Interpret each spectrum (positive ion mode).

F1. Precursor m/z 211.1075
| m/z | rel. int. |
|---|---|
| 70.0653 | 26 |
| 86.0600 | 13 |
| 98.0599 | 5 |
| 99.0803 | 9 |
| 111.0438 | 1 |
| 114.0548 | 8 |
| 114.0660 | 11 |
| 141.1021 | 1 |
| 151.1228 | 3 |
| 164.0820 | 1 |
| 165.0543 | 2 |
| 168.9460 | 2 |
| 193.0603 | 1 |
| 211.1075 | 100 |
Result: Composition C10H15N2O3+; not identified further. Class: Carboxylic acids and derivatives. May be an in-source fragment. Retention time: 0.7 min.
Fragment ions: 70.0653 = C4H8N+ (C6H7NO3 lost) | 86.0600 = C4H8NO+ (C6H7NO2 lost) | 98.0599 = C5H8NO+ (C5H7NO2 lost) | 99.0803 = C6H11O+ (C4H4N2O2 lost) | 111.0438 = C6H7O2+ (C4H8N2O lost) | 114.0548 = C5H8NO2+ (C5H7NO lost) | 141.1021 = C7H13N2O+ (C3H2O2 lost) | 165.0543 = C9H9O3+ (CH6N2 lost) | 211.1075 = C10H15N2O3+ precursor

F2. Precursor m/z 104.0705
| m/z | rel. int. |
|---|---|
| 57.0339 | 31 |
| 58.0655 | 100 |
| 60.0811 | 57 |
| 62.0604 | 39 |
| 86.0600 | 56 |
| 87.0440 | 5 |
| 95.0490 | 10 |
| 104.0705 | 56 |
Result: Composition C4H10NO2+; not identified further. Class: Carboxylic acids and derivatives. May be an in-source fragment. Retention time: 0.3 min.
Fragment ions: 57.0339 = C3H5O+ (CH5NO lost) | 58.0655 = C3H8N+ (CH2O2 lost) | 60.0811 = C3H10N+ (CO2 lost) | 62.0604 = C2H8NO+ (C2H2O lost) | 86.0600 = C4H8NO+ (H2O lost) | 87.0440 = C4H7O2+ (NH3 lost) | 104.0705 = C4H10NO2+ precursor

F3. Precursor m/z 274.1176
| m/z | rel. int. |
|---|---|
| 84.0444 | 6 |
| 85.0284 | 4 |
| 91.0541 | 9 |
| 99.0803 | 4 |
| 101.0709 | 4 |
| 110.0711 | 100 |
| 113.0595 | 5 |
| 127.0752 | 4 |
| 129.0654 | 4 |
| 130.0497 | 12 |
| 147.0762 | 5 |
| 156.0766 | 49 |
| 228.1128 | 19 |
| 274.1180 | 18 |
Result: C14H15N3O3, [M+H]+: O=C(Cc1ccccc1)NC(Cc1cnc[nH]1)C(=O)O or an isomer (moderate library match). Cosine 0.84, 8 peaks. Retention time: 0.7 min.
Fragment ions: 91.0541 = C7H7+ (C7H9N3O3 lost) | 110.0711 = C5H8N3+ (C9H8O3 lost) | 156.0766 = C6H10N3O2+ (C8H6O lost) | 228.1128 = C13H14N3O+ (CH2O2 lost) | 274.1180 = C14H16N3O3+ precursor

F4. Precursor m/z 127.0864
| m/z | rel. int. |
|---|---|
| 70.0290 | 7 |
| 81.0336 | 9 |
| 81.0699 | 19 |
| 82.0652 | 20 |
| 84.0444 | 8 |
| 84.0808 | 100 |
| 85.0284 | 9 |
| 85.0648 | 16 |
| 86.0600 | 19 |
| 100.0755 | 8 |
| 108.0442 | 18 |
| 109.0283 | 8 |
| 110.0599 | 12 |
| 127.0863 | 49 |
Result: Composition C6H11N2O+; not identified further. Retention time: 0.5 min.
Fragment ions: 70.0290 = C3H4NO+ (C3H7N lost) | 81.0336 = C5H5O+ (CH6N2 lost) | 82.0652 = C5H8N+ (CH3NO lost) | 84.0444 = C4H6NO+ (C2H5N lost) | 84.0808 = C5H10N+ (HNCO lost) | 85.0648 = C5H9O+ (CH2N2 lost) | 86.0600 = C4H8NO+ (C2H3N lost) | 100.0755 = C5H10NO+ (HCN lost) | 110.0599 = C6H8NO+ (NH3 lost) | 127.0863 = C6H11N2O+ precursor

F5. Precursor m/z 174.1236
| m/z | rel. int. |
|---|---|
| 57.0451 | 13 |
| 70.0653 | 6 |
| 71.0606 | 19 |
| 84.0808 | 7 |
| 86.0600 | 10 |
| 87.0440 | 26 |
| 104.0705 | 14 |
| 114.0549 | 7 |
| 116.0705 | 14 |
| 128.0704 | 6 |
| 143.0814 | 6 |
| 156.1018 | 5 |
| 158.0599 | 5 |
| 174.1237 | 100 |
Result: Ion C7H16N3O2+, likely [M+H]+ of C7H15N3O2; structure open. Class: Carboxylic acids and derivatives. Retention time: 0.4 min.
Structure candidates for C7H15N3O2 [M+H]+, most likely first: CN=C(NC)NCCCC(=O)O (in silico) 0.22 | other 0.78
Fragment ions: 57.0451 = C2H5N2+ (C5H11NO2 lost) | 70.0653 = C4H8N+ (C3H8N2O2 lost) | 71.0606 = C3H7N2+ (C4H9NO2 lost) | 84.0808 = C5H10N+ (C2H6N2O2 lost) | 86.0600 = C4H8NO+ (C3H8N2O lost) | 87.0440 = C4H7O2+ (C3H9N3 lost) | 104.0705 = C4H10NO2+ (C3H6N2 lost) | 114.0549 = C5H8NO2+ (C2H8N2 lost) | 116.0705 = C5H10NO2+ (C2H6N2 lost) | 128.0704 = C6H10NO2+ (CH6N2 lost) | 143.0814 = C6H11N2O2+ (CH5N lost) | 174.1237 = C7H16N3O2+ precursor

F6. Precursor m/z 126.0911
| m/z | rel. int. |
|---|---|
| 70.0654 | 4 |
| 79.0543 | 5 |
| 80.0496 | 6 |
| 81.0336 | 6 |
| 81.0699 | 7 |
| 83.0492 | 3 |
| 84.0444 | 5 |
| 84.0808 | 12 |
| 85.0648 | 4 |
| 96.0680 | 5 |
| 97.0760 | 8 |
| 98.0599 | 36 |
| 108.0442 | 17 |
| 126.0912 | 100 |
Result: Composition C7H12NO+; not identified further. May be an in-source fragment. Retention time: 0.6 min.
Fragment ions: 70.0654 = C4H8N+ (C3H4O lost) | 79.0543 = C6H7+ (CH5NO lost) | 80.0496 = C5H6N+ (C2H6O lost) | 81.0336 = C5H5O+ (C2H7N lost) | 81.0699 = C6H9+ (CH3NO lost) | 83.0492 = C5H7O+ (C2H5N lost) | 84.0444 = C4H6NO+ (C3H6 lost) | 84.0808 = C5H10N+ (C2H2O lost) | 85.0648 = C5H9O+ (C2H3N lost) | 98.0599 = C5H8NO+ (C2H4 lost) | 126.0912 = C7H12NO+ precursor

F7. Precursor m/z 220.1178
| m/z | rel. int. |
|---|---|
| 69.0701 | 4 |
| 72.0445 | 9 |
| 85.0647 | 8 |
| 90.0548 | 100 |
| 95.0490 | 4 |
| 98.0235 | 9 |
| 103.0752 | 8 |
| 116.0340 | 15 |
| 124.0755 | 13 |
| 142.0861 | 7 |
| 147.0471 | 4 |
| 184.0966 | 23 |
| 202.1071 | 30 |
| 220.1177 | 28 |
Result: [M+H]+ of pantothenic acid (C9H17NO5); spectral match. CC(C)(CO)C(O)C(=O)NCCC(=O)O. Belongs to Organic oxygen compounds / Organooxygen compounds. Retention time: 0.5 min.
Fragment ions: 69.0701 = C5H9+ (C4H9NO5 lost) | 72.0445 = C3H6NO+ (C6H12O4 lost) | 85.0647 = C5H9O+ (C4H9NO4 lost) | 90.0548 = C3H8NO2+ (C6H10O3 lost) | 95.0490 = C6H7O+ (C3H11NO4 lost) | 98.0235 = C4H4NO2+ (C5H14O3 lost) | 103.0752 = C5H11O2+ (C4H7NO3 lost) | 116.0340 = C4H6NO3+ (C5H12O2 lost) | 124.0755 = C7H10NO+ (C2H8O4 lost) | 142.0861 = C7H12NO2+ (C2H6O3 lost) | 184.0966 = C9H14NO3+ (2 H2O lost) | 202.1071 = C9H16NO4+ (H2O lost) | 220.1177 = C9H18NO5+ precursor

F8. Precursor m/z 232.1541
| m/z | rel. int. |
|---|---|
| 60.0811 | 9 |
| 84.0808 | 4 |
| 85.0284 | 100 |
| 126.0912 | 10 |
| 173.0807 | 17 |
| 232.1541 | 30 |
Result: Lipid: CAR 4:0 (C11H21NO4, [M+H]+). The spectrum gives chain length, not branching or attachment site. Retention time: 0.5 min.
Fragment ions: 60.0811 = C3H10N+ (C8H12O4 lost) | 84.0808 = C5H10N+ (C6H12O4 lost) | 85.0284 = C4H5O2+ (C7H17NO2 lost) | 126.0912 = C7H12NO+ (C4H10O3 lost) | 173.0807 = C8H13O4+ (C3H9N lost) | 232.1541 = C11H22NO4+ precursor

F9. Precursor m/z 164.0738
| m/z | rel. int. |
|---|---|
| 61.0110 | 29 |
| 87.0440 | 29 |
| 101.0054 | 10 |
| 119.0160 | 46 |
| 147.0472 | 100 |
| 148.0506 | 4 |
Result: Composition C6H14NO2S+; not identified further. Class: Carboxylic acids and derivatives. Retention time: 0.4 min.
Fragment ions: 61.0110 = C2H5S+ (C4H9NO2 lost) | 87.0440 = C4H7O2+ (C2H7NS lost) | 101.0054 = C4H5OS+ (C2H9NO lost) | 119.0160 = C4H7O2S+ (C2H7N lost) | 147.0472 = C6H11O2S+ (NH3 lost)

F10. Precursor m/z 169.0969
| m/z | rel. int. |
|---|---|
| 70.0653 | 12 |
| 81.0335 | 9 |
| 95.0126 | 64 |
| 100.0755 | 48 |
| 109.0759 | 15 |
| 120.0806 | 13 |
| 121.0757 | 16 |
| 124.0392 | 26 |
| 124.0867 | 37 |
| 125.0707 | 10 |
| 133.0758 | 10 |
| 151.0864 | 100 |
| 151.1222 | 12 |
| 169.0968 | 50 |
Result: Ion C8H13N2O2+, likely [M+H]+ of C8H12N2O2; structure open. Retention time: 0.5 min.
Fragment ions: 70.0653 = C4H8N+ (C4H5NO2 lost) | 81.0335 = C5H5O+ (C3H8N2O lost) | 95.0126 = C5H3O2+ (C3H10N2 lost) | 100.0755 = C5H10NO+ (C3H3NO lost) | 109.0759 = C6H9N2+ (C2H4O2 lost) | 121.0757 = C7H9N2+ (CH4O2 lost) | 124.0392 = C6H6NO2+ (C2H7N lost) | 125.0707 = C6H9N2O+ (C2H4O lost) | 133.0758 = C8H9N2+ (2 H2O lost) | 151.0864 = C8H11N2O+ (H2O lost) | 169.0968 = C8H13N2O2+ precursor

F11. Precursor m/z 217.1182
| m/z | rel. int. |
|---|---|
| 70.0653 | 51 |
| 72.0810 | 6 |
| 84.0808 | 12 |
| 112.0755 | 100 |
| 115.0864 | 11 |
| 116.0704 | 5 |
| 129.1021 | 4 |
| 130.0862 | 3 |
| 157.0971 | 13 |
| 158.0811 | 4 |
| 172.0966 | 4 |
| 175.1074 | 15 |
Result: 2,5-Bis(acetylamino)pentanoic acid, C9H16N2O4, [M+H]+, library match (level 2). SMILES CC(=O)NCCCC(NC(C)=O)C(=O)O. (Organic acids and derivatives > Carboxylic acids and derivatives). Retention time: 0.4 min.
Fragment ions: 70.0653 = C4H8N+ (C5H9NO4 lost) | 72.0810 = C4H10N+ (C5H7NO4 lost) | 84.0808 = C5H10N+ (C4H7NO4 lost) | 112.0755 = C6H10NO+ (C3H7NO3 lost) | 115.0864 = C5H11N2O+ (C4H6O3 lost) | 116.0704 = C5H10NO2+ (C4H7NO2 lost) | 129.1021 = C6H13N2O+ (C3H4O3 lost) | 130.0862 = C6H12NO2+ (C3H5NO2 lost) | 157.0971 = C7H13N2O2+ (C2H4O2 lost) | 158.0811 = C7H12NO3+ (C2H5NO lost) | 175.1074 = C7H15N2O3+ (C2H2O lost)

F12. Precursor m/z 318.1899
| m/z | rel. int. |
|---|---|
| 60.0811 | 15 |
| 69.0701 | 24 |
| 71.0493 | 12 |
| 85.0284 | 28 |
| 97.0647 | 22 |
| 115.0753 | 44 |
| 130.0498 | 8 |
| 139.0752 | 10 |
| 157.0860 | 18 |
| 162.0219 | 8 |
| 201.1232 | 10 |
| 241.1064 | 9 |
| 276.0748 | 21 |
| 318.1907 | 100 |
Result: Level 3: CAR 8:1;O2 | C15H27NO6 | [M+H]+. Retention time: 0.6 min.
Fragment ions: 60.0811 = C3H10N+ | 69.0701 = C5H9+ | 71.0493 = C4H7O+ | 85.0284 = C4H5O2+ | 97.0647 = C6H9O+ | 115.0753 = C6H11O2+ | 130.0498 = C5H8NO3+ (C10H20O3 lost) | 139.0752 = C8H11O2+ (C7H17NO4 lost) | 157.0860 = C8H13O3+ (C7H15NO3 lost) | 241.1064 = C12H17O5+ (C3H11NO lost) | 318.1907 = C15H28NO6+ precursor

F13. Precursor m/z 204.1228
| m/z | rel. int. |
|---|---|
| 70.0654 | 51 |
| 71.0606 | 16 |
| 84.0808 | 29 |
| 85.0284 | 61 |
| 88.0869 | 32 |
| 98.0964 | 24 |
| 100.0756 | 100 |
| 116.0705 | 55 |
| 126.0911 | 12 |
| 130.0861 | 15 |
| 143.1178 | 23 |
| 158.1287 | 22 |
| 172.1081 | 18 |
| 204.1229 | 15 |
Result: Composition C9H18NO4+; not identified further. Retention time: 0.3 min.
Fragment ions: 70.0654 = C4H8N+ (C5H10O4 lost) | 84.0808 = C5H10N+ (C4H8O4 lost) | 85.0284 = C4H5O2+ (C5H13NO2 lost) | 98.0964 = C6H12N+ (C3H6O4 lost) | 100.0756 = C5H10NO+ (C4H8O3 lost) | 116.0705 = C5H10NO2+ (C4H8O2 lost) | 126.0911 = C7H12NO+ (C2H6O3 lost) | 130.0861 = C6H12NO2+ (C3H6O2 lost) | 204.1229 = C9H18NO4+ precursor

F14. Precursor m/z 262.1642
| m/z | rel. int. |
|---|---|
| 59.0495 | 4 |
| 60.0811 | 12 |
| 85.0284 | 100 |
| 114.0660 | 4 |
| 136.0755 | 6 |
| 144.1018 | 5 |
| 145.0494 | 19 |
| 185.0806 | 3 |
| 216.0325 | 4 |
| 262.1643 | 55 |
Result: Fragments are those of a acylcarnitine. Mass fits CAR 5:0;O, C12H23NO5, as [M+H]+. Retention time: 0.4 min.
Fragment ions: 60.0811 = C3H10N+ | 85.0284 = C4H5O2+ (C8H19NO3 lost) | 136.0755 = C8H10NO+ (C4H14O4 lost) | 144.1018 = C7H14NO2+ (C5H10O3 lost) | 145.0494 = C6H9O4+ (C6H15NO lost) | 262.1643 = C12H24NO5+ precursor

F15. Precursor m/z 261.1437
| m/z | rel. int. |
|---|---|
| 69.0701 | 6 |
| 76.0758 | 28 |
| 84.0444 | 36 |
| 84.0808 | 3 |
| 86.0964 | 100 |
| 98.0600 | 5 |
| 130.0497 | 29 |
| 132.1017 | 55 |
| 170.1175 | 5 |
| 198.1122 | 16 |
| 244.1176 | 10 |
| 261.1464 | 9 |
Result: Tentative: gamma-Glutamylleucine (C11H20N2O5, [M+H]+), C(=O)(O)C(N)CCC(=O)NC(CC(C)C)C(=O)O, or a close isomer. Belongs to Organic acids and derivatives > Carboxylic acids and derivatives. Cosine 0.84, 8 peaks. Retention time: 0.7 min.
Fragment ions: 84.0444 = C4H6NO+ (C7H15NO4 lost) | 86.0964 = C5H12N+ (C6H9NO5 lost) | 130.0497 = C5H8NO3+ (C6H13NO2 lost) | 132.1017 = C6H14NO2+ (C5H7NO3 lost) | 170.1175 = C9H16NO2+ (C2H5NO3 lost) | 198.1122 = C10H16NO3+ (CH5NO2 lost) | 244.1176 = C11H18NO5+ (NH3 lost) | 261.1464 = C11H21N2O5+ precursor

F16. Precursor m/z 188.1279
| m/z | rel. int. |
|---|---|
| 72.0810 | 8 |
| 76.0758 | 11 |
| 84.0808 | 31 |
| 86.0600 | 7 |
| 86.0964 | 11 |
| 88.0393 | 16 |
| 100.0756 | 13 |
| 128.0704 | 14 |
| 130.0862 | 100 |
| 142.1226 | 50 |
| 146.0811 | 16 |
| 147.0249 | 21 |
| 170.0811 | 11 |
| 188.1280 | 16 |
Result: Ion C9H18NO3+, likely [M+H]+ of C9H17NO3; structure open. Retention time: 0.4 min.
Fragment ions: 72.0810 = C4H10N+ (C5H8O3 lost) | 76.0758 = C3H10NO+ (C6H8O2 lost) | 84.0808 = C5H10N+ (C4H8O3 lost) | 86.0600 = C4H8NO+ (C5H10O2 lost) | 86.0964 = C5H12N+ (C4H6O3 lost) | 88.0393 = C3H6NO2+ (C6H12O lost) | 100.0756 = C5H10NO+ (C4H8O2 lost) | 128.0704 = C6H10NO2+ (C3H8O lost) | 130.0862 = C6H12NO2+ (C3H6O lost) | 142.1226 = C8H16NO+ (CH2O2 lost) | 146.0811 = C6H12NO3+ (C3H6 lost) | 188.1280 = C9H18NO3+ precursor

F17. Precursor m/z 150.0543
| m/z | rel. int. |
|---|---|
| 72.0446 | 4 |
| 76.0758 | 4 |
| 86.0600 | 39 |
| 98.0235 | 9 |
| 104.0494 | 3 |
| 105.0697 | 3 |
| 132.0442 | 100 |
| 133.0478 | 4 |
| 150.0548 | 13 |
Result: Composition C8H8NO2+; not identified further. Retention time: 0.7 min.
Fragment ions: 98.0235 = C4H4NO2+ (C4H4 lost) | 132.0442 = C8H6NO+ (H2O lost) | 150.0548 = C8H8NO2+ precursor

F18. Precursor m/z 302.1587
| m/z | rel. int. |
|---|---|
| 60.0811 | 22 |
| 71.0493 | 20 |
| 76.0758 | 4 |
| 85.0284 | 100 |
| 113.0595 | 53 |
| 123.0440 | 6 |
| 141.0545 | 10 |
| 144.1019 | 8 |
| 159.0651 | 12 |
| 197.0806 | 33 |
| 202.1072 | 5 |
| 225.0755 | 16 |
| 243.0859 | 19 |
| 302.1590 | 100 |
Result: [M+H]+ of CAR 7:2;O2, C14H23NO6 (rule-based lipid annotation). Retention time: 0.5 min.
Fragment ions: 60.0811 = C3H10N+ | 71.0493 = C4H7O+ | 85.0284 = C4H5O2+ | 113.0595 = C6H9O2+ (C8H15NO4 lost) | 123.0440 = C7H7O2+ (C7H17NO4 lost) | 141.0545 = C7H9O3+ (C7H15NO3 lost) | 144.1019 = C7H14NO2+ (C7H10O4 lost) | 159.0651 = C7H11O4+ (C7H13NO2 lost) | 197.0806 = C10H13O4+ (C4H11NO2 lost) | 202.1072 = C9H16NO4+ (C5H8O2 lost) | 225.0755 = C11H13O5+ (C3H11NO lost) | 243.0859 = C11H15O6+ (C3H9N lost) | 302.1590 = C14H24NO6+ precursor

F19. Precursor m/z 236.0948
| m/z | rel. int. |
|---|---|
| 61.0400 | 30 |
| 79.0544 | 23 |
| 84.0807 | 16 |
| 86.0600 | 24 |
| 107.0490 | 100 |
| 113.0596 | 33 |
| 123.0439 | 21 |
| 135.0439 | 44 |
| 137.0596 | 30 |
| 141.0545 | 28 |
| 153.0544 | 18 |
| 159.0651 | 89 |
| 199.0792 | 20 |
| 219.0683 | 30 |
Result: Best ion formula, uncertain: C9H18NO4S+. Retention time: 0.6 min.
Fragment ions: 79.0544 = C6H7+ (C3H11NO4S lost) | 84.0807 = C5H10N+ (C4H8O4S lost) | 86.0600 = C4H8NO+ (C5H10O3S lost) | 107.0490 = C7H7O+ (C2H11NO3S lost) | 113.0596 = C6H9O2+ (C3H9NO2S lost) | 123.0439 = C7H7O2+ (C2H11NO2S lost) | 135.0439 = C8H7O2+ (CH11NO2S lost) | 137.0596 = C8H9O2+ (CH9NO2S lost) | 141.0545 = C7H9O3+ (C2H9NOS lost) | 153.0544 = C8H9O3+ (CH9NOS lost) | 159.0651 = C7H11O4+ (C2H7NS lost) | 219.0683 = C9H15O4S+ (NH3 lost)

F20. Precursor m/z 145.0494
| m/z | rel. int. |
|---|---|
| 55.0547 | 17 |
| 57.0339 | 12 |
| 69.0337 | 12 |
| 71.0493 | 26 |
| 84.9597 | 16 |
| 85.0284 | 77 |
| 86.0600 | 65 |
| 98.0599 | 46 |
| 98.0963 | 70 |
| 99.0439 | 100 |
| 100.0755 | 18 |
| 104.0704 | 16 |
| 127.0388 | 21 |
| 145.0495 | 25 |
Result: Composition C6H9O4+; not identified further. Retention time: 0.7 min.
Fragment ions: 55.0547 = C4H7+ (C2H2O4 lost) | 57.0339 = C3H5O+ (C3H4O3 lost) | 69.0337 = C4H5O+ (C2H4O3 lost) | 71.0493 = C4H7O+ (C2H2O3 lost) | 85.0284 = C4H5O2+ (C2H4O2 lost) | 99.0439 = C5H7O2+ (CH2O2 lost) | 127.0388 = C6H7O3+ (H2O lost) | 145.0495 = C6H9O4+ precursor

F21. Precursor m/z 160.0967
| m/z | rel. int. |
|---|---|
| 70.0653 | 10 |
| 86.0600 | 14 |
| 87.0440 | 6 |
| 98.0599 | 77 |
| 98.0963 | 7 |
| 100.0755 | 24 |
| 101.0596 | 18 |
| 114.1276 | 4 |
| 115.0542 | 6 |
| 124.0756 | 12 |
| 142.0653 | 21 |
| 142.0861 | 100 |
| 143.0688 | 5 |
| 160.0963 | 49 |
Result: Composition C7H14NO3+; not identified further. Class: Pyrrolidines. Retention time: 0.4 min.
Fragment ions: 70.0653 = C4H8N+ (C3H6O3 lost) | 86.0600 = C4H8NO+ (C3H6O2 lost) | 87.0440 = C4H7O2+ (C3H7NO lost) | 98.0599 = C5H8NO+ (C2H6O2 lost) | 98.0963 = C6H12N+ (CH2O3 lost) | 100.0755 = C5H10NO+ (C2H4O2 lost) | 101.0596 = C5H9O2+ (C2H5NO lost) | 124.0756 = C7H10NO+ (2 H2O lost) | 142.0861 = C7H12NO2+ (H2O lost) | 160.0963 = C7H14NO3+ precursor

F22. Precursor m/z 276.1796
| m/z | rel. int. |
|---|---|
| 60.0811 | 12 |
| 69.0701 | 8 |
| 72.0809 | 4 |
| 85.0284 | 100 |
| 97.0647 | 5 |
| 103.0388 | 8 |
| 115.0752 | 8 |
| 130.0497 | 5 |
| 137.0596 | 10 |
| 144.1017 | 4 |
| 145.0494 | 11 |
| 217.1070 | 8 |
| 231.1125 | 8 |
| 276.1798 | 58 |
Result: CAR 6:0;O, C13H25NO5, [M+H]+; acylcarnitine by its class-specific fragments. Retention time: 0.7 min.
Fragment ions: 60.0811 = C3H10N+ | 69.0701 = C5H9+ | 85.0284 = C4H5O2+ (C9H21NO3 lost) | 97.0647 = C6H9O+ (C7H17NO4 lost) | 103.0388 = C4H7O3+ (C9H19NO2 lost) | 115.0752 = C6H11O2+ (C7H15NO3 lost) | 130.0497 = C5H8NO3+ (C8H18O2 lost) | 137.0596 = C8H9O2+ (C5H17NO3 lost) | 145.0494 = C6H9O4+ (C7H17NO lost) | 217.1070 = C10H17O5+ (C3H9N lost) | 276.1798 = C13H26NO5+ precursor

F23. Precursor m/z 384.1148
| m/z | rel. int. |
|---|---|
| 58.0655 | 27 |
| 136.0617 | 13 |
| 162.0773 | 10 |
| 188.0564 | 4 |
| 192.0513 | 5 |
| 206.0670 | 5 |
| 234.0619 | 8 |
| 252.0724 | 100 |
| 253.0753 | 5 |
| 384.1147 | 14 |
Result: S-N6-succinyladenosine, C14H17N5O8, [M+H]+, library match (level 2). SMILES O=C(O)CC(Nc1ncnc2c1ncn2C1OC(CO)C(O)C1O)C(=O)O. (Nucleosides, nucleotides, and analogues > Purine nucleosides). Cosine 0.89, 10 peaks. Retention time: 0.6 min.
Fragment ions: 136.0617 = C5H6N5+ protonated adenine | 162.0773 = C7H8N5+ | 188.0564 = C8H6N5O+ (C6H12O7 lost) | 192.0513 = C7H6N5O2+ (C7H12O6 lost) | 206.0670 = C8H8N5O2+ (C6H10O6 lost) | 234.0619 = C9H8N5O3+ (C5H10O5 lost) | 252.0724 = C9H10N5O4+ (C5H8O4 lost) | 384.1147 = C14H18N5O8+ precursor

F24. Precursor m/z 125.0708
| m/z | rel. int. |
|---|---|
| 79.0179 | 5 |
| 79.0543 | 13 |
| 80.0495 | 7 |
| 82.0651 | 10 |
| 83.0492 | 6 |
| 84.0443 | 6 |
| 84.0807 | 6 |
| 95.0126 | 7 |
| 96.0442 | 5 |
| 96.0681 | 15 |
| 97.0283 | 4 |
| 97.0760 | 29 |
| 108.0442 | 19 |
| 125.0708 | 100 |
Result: Composition C6H9N2O+; not identified further. Retention time: 0.6 min.
Fragment ions: 79.0179 = C5H3O+ (CH6N2 lost) | 80.0495 = C5H6N+ (CH3NO lost) | 82.0651 = C5H8N+ (HNCO lost) | 83.0492 = C5H7O+ (CH2N2 lost) | 84.0443 = C4H6NO+ (C2H3N lost) | 96.0442 = C5H6NO+ (CH3N lost) | 97.0760 = C5H9N2+ (CO lost) | 108.0442 = C6H6NO+ (NH3 lost) | 125.0708 = C6H9N2O+ precursor

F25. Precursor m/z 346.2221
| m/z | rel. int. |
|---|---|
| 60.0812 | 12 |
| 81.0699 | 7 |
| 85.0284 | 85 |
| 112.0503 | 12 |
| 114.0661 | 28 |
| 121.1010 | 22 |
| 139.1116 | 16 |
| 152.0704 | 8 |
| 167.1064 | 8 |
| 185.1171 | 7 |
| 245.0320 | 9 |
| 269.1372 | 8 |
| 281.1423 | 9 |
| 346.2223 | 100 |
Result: [M+H]+ of CAR 10:1;O2, C17H31NO6 (rule-based lipid annotation). Retention time: 0.6 min.
Fragment ions: 60.0812 = C3H10N+ | 81.0699 = C6H9+ | 85.0284 = C4H5O2+ | 121.1010 = C9H13+ | 139.1116 = C9H15O+ | 152.0704 = C8H10NO2+ (C9H22O4 lost) | 167.1064 = C10H15O2+ (C7H17NO4 lost) | 185.1171 = C10H17O3+ (C7H15NO3 lost) | 269.1372 = C14H21O5+ (C3H11NO lost) | 346.2223 = C17H32NO6+ precursor

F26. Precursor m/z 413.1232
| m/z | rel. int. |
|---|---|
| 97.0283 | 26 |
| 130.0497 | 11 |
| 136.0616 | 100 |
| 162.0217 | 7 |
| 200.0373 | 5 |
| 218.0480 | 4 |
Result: Ion C15H21N6O6S+, likely [M+H]+ of C15H20N6O6S; structure open. Class: 5'-deoxyribonucleosides. Retention time: 0.5 min.
Structure candidates for C15H20N6O6S [M+H]+, most likely first: CC(=O)NC(CSCC1OC(n2cnc3c(N)ncnc32)C(O)C1O)C(=O)O (in silico) 0.22 | other 0.78
Fragment ions: 97.0283 = C5H5O2+ | 130.0497 = C5H8NO3+ | 136.0616 = C5H6N5+ | 162.0217 = C5H8NO3S+ | 200.0373 = C8H10NO3S+ | 218.0480 = C8H12NO4S+ (C7H9N5O2 lost)

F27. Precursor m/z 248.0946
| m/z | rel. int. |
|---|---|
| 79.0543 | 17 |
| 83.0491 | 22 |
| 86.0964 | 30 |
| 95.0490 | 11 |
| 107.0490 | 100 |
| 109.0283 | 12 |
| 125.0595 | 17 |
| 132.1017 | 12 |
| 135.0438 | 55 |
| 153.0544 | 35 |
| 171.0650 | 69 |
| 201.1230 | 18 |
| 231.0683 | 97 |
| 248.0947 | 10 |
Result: Composition C10H18NO4S+; not identified further. Retention time: 0.6 min.
Fragment ions: 79.0543 = C6H7+ (C4H11NO4S lost) | 83.0491 = C5H7O+ (C5H11NO3S lost) | 95.0490 = C6H7O+ (C4H11NO3S lost) | 107.0490 = C7H7O+ (C3H11NO3S lost) | 109.0283 = C6H5O2+ (C4H13NO2S lost) | 125.0595 = C7H9O2+ (C3H9NO2S lost) | 135.0438 = C8H7O2+ (C2H11NO2S lost) | 153.0544 = C8H9O3+ (C2H9NOS lost) | 171.0650 = C8H11O4+ (C2H7NS lost) | 231.0683 = C10H15O4S+ (NH3 lost) | 248.0947 = C10H18NO4S+ precursor

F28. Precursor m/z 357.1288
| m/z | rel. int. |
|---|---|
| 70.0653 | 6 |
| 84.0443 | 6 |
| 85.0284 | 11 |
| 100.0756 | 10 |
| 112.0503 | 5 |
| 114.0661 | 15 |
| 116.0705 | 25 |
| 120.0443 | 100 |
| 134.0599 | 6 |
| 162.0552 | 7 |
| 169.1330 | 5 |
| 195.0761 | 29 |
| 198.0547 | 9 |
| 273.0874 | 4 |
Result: Ion C15H21N2O8+, likely [M+H]+ of C15H20N2O8; structure open. Class: Carboxylic acids and derivatives. Retention time: 0.7 min.
Structure candidates for C15H20N2O8 [M+H]+, most likely first: O=C(O)CNC(=O)c1ccccc1NC1OC(CO)C(O)C(O)C1O (in silico) 0.13 | O=C(O)CNC(=O)c1ccc(NC2OC(CO)C(O)C(O)C2O)cc1 (in silico) 0.03 | other 0.84
Fragment ions: 70.0653 = C4H8N+ | 84.0443 = C4H6NO+ | 85.0284 = C4H5O2+ | 100.0756 = C5H10NO+ | 116.0705 = C5H10NO2+ | 120.0443 = C7H6NO+ | 134.0599 = C8H8NO+ | 162.0552 = C9H8NO2+ (C6H13NO6 lost) | 169.1330 = C9H17N2O+ (C6H4O7 lost) | 195.0761 = C9H11N2O3+ (C6H10O5 lost) | 198.0547 = C12H8NO2+ (C3H13NO6 lost) | 273.0874 = C14H13N2O4+ (CH8O4 lost)

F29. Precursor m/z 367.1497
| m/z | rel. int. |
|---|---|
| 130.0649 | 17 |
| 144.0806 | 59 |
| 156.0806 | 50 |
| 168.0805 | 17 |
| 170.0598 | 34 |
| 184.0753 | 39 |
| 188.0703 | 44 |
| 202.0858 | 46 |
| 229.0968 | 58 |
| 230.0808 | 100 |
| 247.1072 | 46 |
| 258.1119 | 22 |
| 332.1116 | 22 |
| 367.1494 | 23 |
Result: Formula only (level 4): ion C17H23N2O7+; adduct uncertain. Retention time: 0.4 min.
Fragment ions: 130.0649 = C9H8N+ | 144.0806 = C10H10N+ | 156.0806 = C11H10N+ | 168.0805 = C12H10N+ (C5H13NO7 lost) | 170.0598 = C11H8NO+ (C6H15NO6 lost) | 184.0753 = C12H10NO+ (C5H13NO6 lost) | 188.0703 = C11H10NO2+ (C6H13NO5 lost) | 202.0858 = C12H12NO2+ (C5H11NO5 lost) | 229.0968 = C13H13N2O2+ (C4H10O5 lost) | 230.0808 = C13H12NO3+ (C4H11NO4 lost) | 247.1072 = C13H15N2O3+ (C4H8O4 lost) | 258.1119 = C15H16NO3+ (C2H7NO4 lost) | 332.1116 = C17H18NO6+ (H2O + NH3 lost) | 367.1494 = C17H23N2O7+ precursor

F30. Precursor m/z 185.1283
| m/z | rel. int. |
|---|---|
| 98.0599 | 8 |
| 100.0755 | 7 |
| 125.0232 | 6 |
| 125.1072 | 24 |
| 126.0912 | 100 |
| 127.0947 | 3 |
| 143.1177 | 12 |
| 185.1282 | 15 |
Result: Composition C9H17N2O2+; not identified further. Retention time: 0.6 min.
Fragment ions: 98.0599 = C5H8NO+ (C4H9NO lost) | 100.0755 = C5H10NO+ (C4H7NO lost) | 125.1072 = C7H13N2+ (C2H4O2 lost) | 126.0912 = C7H12NO+ (C2H5NO lost) | 143.1177 = C7H15N2O+ (C2H2O lost) | 185.1282 = C9H17N2O2+ precursor

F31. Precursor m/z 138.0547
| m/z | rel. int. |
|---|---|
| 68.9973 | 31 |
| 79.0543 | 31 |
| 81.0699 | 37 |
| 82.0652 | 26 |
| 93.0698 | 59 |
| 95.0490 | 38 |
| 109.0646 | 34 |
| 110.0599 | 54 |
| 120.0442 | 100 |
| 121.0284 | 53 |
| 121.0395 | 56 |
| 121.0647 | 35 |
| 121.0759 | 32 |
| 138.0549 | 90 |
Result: Composition C7H8NO2+; not identified further. Retention time: 0.7 min.
Fragment ions: 68.9973 = C3HO2+ (C4H7N lost) | 79.0543 = C6H7+ (CHNO2 lost) | 82.0652 = C5H8N+ (C2O2 lost) | 95.0490 = C6H7O+ (HNCO lost) | 110.0599 = C6H8NO+ (CO lost) | 120.0442 = C7H6NO+ (H2O lost) | 121.0284 = C7H5O2+ (NH3 lost) | 138.0549 = C7H8NO2+ precursor

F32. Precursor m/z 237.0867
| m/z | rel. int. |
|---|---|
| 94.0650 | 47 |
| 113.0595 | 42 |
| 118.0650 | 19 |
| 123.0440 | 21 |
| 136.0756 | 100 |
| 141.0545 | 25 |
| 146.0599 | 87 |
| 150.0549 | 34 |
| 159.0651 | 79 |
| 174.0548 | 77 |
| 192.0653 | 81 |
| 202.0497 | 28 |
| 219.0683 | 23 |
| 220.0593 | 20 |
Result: Tentative: Formylkynurenine (C11H12N2O4, [M+H]+), NC(CC(=O)c1ccccc1NC=O)C(=O)O, or a close isomer. Compound class: Organic oxygen compounds > Organooxygen compounds. Retention time: 0.5 min.
Fragment ions: 94.0650 = C6H8N+ (C5H5NO4 lost) | 118.0650 = C8H8N+ (C3H5NO4 lost) | 136.0756 = C8H10NO+ (C3H3NO3 lost) | 146.0599 = C9H8NO+ (C2H5NO3 lost) | 150.0549 = C8H8NO2+ (C3H5NO2 lost) | 174.0548 = C10H8NO2+ (CH5NO2 lost) | 192.0653 = C10H10NO3+ (CH3NO lost) | 202.0497 = C11H8NO3+ (H2O + NH3 lost) | 220.0593 = C11H10NO4+ (NH3 lost)

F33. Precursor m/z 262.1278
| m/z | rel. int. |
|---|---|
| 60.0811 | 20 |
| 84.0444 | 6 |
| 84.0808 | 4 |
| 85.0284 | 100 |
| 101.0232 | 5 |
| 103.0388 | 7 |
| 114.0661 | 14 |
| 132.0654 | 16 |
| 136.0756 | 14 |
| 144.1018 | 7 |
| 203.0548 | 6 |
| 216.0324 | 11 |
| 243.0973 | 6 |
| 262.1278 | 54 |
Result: Level 3: CAR 4:1;O2 | C11H19NO6 | [M+H]+. Retention time: 0.3 min.
Fragment ions: 60.0811 = C3H10N+ | 84.0444 = C4H6NO+ (C7H14O5 lost) | 84.0808 = C5H10N+ (C6H10O6 lost) | 85.0284 = C4H5O2+ (C7H15NO4 lost) | 101.0232 = C4H5O3+ (C7H15NO3 lost) | 103.0388 = C4H7O3+ (C7H13NO3 lost) | 132.0654 = C5H10NO3+ (C6H10O3 lost) | 136.0756 = C8H10NO+ (C3H10O5 lost) | 144.1018 = C7H14NO2+ (C4H6O4 lost) | 203.0548 = C8H11O6+ (C3H9N lost) | 262.1278 = C11H20NO6+ precursor

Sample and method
Sample origin: Homo sapiens
Mass spectrometer: Q Exactive
Clinical group: type 1 diabetes, overweight
Method: C18 RP-UHPLC, positive mode, Q Exactive
Material: urine
Data set: IIN - Seed Urine Data
Accession: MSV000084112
